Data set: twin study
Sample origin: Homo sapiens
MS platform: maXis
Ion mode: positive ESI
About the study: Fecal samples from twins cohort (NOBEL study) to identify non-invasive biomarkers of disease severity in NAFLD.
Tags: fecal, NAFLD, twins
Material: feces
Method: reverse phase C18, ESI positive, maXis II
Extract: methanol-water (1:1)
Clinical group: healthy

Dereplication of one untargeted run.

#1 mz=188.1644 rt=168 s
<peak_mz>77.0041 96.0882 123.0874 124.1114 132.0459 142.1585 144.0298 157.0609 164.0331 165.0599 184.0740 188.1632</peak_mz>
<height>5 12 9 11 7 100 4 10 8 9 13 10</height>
<ann>"" "" "" "C8H14N+ loss of C2H8O2" "" "C9H20N+ loss of CH2O2" "" "" "" "" "" "C10H22NO2+ precursor"</ann>
Which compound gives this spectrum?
Ion C10H22NO2+, likely [M+H]+ of C10H21NO2; structure open.

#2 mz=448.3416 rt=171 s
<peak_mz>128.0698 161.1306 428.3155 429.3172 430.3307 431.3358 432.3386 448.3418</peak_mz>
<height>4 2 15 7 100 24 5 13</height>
<ann>"C6H10NO2+" "" "" "" "C27H44NO3+ loss of H2O" "" "" "C27H46NO4+ precursor"</ann>
Which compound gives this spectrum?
The ion is C27H46NO4+. Likely class: Steroids and steroid derivatives.

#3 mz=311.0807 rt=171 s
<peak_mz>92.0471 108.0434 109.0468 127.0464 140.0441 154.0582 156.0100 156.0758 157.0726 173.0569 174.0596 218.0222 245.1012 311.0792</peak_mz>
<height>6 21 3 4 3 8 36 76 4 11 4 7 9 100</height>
<ann>"" "C6H6NO+" "" "" "" "" "C6H6NO2S+" "C6H10N3O2+" "" "C9H7N3O+•" "" "C6H8N3O4S+ loss of C6H7N" "C12H13N4O2+ loss of H2O2S" "C12H15N4O4S+ precursor"</ann>
Annotation?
[M+H]+ of C12H14N4O4S. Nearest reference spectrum Sulfadimethoxine, COc1cc(NS(=O)(=O)c2ccc(N)cc2)nc(OC)n1; the fit is partial, so an isomer is as likely. Alternative with the same formula: Sulfadoxine (COc1ncnc(NS(=O)(=O)c2ccc(N)cc2)c1OC).

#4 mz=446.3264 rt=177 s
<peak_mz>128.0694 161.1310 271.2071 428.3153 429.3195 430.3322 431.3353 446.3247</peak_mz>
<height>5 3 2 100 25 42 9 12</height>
<ann>"C6H10NO2+" "" "" "C27H42NO3+ loss of H2O" "" "" "" "C27H44NO4+ precursor"</ann>
What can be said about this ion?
The ion is C27H44NO4+.

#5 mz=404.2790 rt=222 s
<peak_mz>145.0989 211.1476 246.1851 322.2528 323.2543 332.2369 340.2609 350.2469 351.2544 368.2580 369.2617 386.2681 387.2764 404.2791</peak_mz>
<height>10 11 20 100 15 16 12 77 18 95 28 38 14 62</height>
<ann>"" "C16H19+" "C16H24NO+" "C23H32N+ loss of CH6O4" "" "C24H30N+ loss of H8O4" "C23H34NO+ loss of CH2O2 + H2O" "C24H32NO+ loss of 3 H2O" "C24H33NO+•" "C24H34NO2+ loss of 2 H2O" "" "C24H36NO3+ loss of H2O" "C24H37NO3+•" "C24H38NO4+ precursor"</ann>
What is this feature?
Ion C24H38NO4+, likely [M+H]+ of C24H37NO4; structure open.

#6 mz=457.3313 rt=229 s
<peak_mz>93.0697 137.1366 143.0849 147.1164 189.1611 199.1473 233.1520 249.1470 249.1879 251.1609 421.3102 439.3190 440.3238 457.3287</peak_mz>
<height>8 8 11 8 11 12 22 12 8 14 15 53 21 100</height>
<ann>"C7H9+" "" "C11H11+" "C11H15+" "" "C15H19+" "C15H21O2+" "C15H21O3+" "" "" "C29H41O2+ loss of 2 H2O" "C29H43O3+ loss of H2O" "" "C29H45O4+ precursor"</ann>
Identity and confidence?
The ion is C29H45O4+.

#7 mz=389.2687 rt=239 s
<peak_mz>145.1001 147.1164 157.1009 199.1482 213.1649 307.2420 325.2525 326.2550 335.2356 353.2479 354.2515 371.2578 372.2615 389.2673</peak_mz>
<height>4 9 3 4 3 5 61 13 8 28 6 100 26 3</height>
<ann>"C11H13+" "C11H15+" "" "" "" "C23H31+ loss of CH6O4" "C23H33O+ loss of CH2O2 + H2O" "" "C24H31O+ loss of 3 H2O" "" "" "C24H35O3+ loss of H2O" "" "C24H37O4+ precursor"</ann>
What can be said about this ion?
The ion is C24H37O4+.

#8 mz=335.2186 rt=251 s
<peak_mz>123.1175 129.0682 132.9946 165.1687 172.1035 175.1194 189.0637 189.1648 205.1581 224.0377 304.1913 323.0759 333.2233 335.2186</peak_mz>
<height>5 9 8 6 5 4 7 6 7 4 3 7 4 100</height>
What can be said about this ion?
Unknown.

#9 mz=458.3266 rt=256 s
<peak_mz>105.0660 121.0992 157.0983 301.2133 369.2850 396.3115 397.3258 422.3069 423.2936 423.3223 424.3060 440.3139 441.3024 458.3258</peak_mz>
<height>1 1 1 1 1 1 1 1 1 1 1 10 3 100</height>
<ann>"" "" "" "C20H29O2+" "" "" "" "" "" "" "" "C28H42NO3+ loss of H2O" "" "C28H44NO4+ precursor"</ann>
Annotation?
The ion is C28H44NO4+.

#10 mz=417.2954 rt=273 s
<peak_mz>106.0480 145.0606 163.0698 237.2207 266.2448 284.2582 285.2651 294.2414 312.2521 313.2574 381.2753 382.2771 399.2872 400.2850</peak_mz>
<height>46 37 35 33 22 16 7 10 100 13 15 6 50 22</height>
<ann>"" "C5H9N2O3+" "C5H11N2O4+" "C16H29O+" "" "C17H34NO2+" "" "C18H32NO2+" "C18H34NO3+" "" "" "" "" ""</ann>
Best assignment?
Ion C21H41N2O6+, likely [M+H]+ of C21H40N2O6; structure open.
Candidates for C21H40N2O6 [M+H]+, with the chance of each: CCCCCCCCCCCCCC(O)CC(=O)NCC(=O)NC(CO)C(=O)O (in silico): 20%; CC(C)CCCCCCCCCCC(O)CC(=O)NCC(=O)NC(CO)C(=O)O (in silico): 4%; something else: 76%

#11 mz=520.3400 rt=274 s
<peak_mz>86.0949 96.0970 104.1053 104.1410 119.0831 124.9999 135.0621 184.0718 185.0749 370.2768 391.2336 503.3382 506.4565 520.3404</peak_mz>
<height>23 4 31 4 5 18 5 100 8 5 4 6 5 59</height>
<ann>"" "" "" "" "" "C2H6O4P+" "" "C5H15NO4P+" "" "" "" "" "" "C26H51NO7P+ precursor"</ann>
What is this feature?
Fragments are those of a lysophosphatidylcholine. Mass fits LPC 18:2, C26H50NO7P, as [M+H]+. Double-bond position and branching are not determined.

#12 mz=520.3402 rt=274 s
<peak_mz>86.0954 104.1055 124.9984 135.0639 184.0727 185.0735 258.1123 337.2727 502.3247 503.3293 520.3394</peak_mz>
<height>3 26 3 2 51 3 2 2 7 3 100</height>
<ann>"C5H12N+" "" "C2H6O4P+" "" "C5H15NO4P+" "" "" "" "C26H49NO6P+ loss of H2O" "" "C26H51NO7P+ precursor"</ann>
What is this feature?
LPC 18:2, C26H50NO7P, [M+H]+; lysophosphatidylcholine by its class-specific fragments. The chain is known only by its carbons and double bonds.

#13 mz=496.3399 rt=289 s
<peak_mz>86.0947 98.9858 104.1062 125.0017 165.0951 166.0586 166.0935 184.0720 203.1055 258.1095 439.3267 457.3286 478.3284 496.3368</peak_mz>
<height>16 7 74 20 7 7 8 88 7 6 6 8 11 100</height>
<ann>"" "" "C5H14NO+" "" "" "" "" "C5H15NO4P+" "C13H15O2+" "C8H21NO6P+" "" "C22H50O7P+ loss of C2HN" "C24H49NO6P+ loss of H2O" "C24H51NO7P+ precursor"</ann>
What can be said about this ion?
Lipid: LPC 16:0 (C24H50NO7P, [M+H]+).

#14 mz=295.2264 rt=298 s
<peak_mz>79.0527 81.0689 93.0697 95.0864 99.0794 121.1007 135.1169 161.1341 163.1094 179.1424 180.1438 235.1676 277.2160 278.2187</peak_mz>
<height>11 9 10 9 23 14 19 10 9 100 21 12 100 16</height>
<ann>"" "C6H9+" "C7H9+" "" "C6H11O+" "C9H13+" "C10H15+" "" "" "C12H19O+" "" "C15H23O2+ loss of C3H8O" "C18H29O2+ loss of H2O" ""</ann>
Annotation?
C18H30O3, [M+H]+: FA 18:3;O or an isomer (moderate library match). Only the carbons, unsaturation and extra oxygens of the chain are known.

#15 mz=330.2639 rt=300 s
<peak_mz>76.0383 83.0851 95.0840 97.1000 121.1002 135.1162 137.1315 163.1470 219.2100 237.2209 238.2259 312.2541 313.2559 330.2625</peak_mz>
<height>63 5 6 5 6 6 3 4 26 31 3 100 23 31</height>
<ann>"C2H6NO2+" "C6H11+" "" "C7H13+" "C9H13+" "C10H15+" "C10H17+" "C12H19+" "C16H27+" "C16H29O+ loss of C2H7NO3" "" "" "" "C18H36NO4+ precursor"</ann>
Which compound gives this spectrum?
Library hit: 3-hydroxyhexadecanoyl glycine; C18H35NO4; [M+H]+; C(CCCCC)CCCCCCCC(O)CC(=O)NCC(=O)O. Chain isomers are possible.

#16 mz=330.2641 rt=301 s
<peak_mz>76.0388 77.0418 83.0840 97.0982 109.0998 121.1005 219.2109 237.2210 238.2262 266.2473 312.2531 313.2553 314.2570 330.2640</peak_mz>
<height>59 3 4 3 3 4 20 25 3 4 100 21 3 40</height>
<ann>"C2H6NO2+" "" "" "" "C8H13+" "C9H13+" "" "C16H29O+ loss of C2H7NO3" "" "C17H32NO+ loss of CH2O2 + H2O" "C18H34NO3+ loss of H2O" "" "" "C18H36NO4+ precursor"</ann>
Annotation?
Neutral formula C18H35NO4 ([M+H]+); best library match 3-hydroxyhexadecanoyl glycine, SMILES C(NC(=O)CC(O)CCCCCCCCCCCCC)C(=O)O. Chain, branch and double-bond positions are not determined.

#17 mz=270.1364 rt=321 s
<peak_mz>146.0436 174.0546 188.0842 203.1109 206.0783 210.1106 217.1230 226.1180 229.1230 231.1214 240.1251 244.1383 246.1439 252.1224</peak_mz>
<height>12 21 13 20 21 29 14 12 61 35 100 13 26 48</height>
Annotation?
Unknown.

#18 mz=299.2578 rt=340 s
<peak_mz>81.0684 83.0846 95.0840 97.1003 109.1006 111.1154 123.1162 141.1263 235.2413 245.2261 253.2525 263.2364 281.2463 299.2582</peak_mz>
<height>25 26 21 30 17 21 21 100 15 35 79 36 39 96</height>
<ann>"" "C6H11+" "" "C7H13+" "C8H13+" "C8H15+" "C9H15+" "C9H17O+" "C17H31+ loss of CH2O2 + H2O" "C18H29+ loss of 3 H2O" "C17H33O+ loss of CH2O2" "C18H31O+ loss of 2 H2O" "C18H33O2+ loss of H2O" "C18H35O3+ precursor"</ann>
What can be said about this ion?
The ion is C18H35O3+.

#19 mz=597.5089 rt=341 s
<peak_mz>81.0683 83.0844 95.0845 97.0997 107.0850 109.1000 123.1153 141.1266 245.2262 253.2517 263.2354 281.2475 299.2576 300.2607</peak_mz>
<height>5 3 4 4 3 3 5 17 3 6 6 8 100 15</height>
<ann>"" "" "" "" "" "" "C9H15+" "C9H17O+" "" "C17H33O+" "C18H31O+" "C18H33O2+" "C18H35O3+" ""</ann>
What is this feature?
The ion is C36H69O6+. Likely class: Fatty Acyls.

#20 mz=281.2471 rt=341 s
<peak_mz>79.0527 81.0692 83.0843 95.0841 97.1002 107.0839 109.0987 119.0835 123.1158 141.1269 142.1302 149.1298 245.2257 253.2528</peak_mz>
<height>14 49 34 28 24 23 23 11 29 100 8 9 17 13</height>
<ann>"" "C6H9+" "C6H11+" "C7H11+" "C7H13+" "" "" "" "C9H15+" "C9H17O+" "" "" "C18H29+ loss of 2 H2O" ""</ann>
What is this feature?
The ion is C18H33O2+.
